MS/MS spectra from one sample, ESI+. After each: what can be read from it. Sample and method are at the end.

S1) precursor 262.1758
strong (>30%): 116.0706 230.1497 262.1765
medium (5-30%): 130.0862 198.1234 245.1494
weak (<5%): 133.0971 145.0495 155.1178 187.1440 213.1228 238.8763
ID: C11H24N3O4+; most likely C11H23N3O4 as [M+H]+. No structure assigned. Class: Carboxylic acids and derivatives. tR 3.7 min.
Chance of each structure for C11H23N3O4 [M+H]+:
  COC(=O)NCCCCNCCCNC(=O)OC (in silico): 0.22
  something else: 0.78
Peak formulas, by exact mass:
  m/z 262.1765 precursor
  m/z 245.1494 C11H21N2O4+
  m/z 230.1497 C10H20N3O3+
  m/z 198.1234 C9H16N3O2+
  m/z 133.0971 C5H13N2O2+
  m/z 130.0862 C6H12NO2+
  m/z 116.0706 C5H10NO2+

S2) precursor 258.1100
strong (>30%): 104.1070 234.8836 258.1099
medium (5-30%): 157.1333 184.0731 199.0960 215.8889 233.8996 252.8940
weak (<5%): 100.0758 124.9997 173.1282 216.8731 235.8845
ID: Composition C8H21NO6P+; not identified further. Class: Glycerophospholipids. tR 3.8 min.
Peak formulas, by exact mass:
  m/z 258.1099 precursor
  m/z 184.0731 C5H15NO4P+
  m/z 104.1070 C5H14NO+
  m/z 100.0758 C5H10NO+

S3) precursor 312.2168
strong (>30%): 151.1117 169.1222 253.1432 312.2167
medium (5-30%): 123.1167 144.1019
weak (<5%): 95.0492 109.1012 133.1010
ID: Composition C17H30NO4+; not identified further. Class: Fatty Acyls. tR 4.9 min.
Peak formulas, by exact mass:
  m/z 312.2167 precursor
  m/z 253.1432 C14H21O4+
  m/z 169.1222 C10H17O2+
  m/z 151.1117 C10H15O+
  m/z 144.1019 C7H14NO2+
  m/z 123.1167 C9H15+

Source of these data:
Organism or sample type: Mus musculus
Mass spectrometer: LTQ Orbitrap Velos
Sample: material: lung; method: lipidomics LC-MS/MS positive mode, LTQ Orbitrap Velos; time: 2 days
Data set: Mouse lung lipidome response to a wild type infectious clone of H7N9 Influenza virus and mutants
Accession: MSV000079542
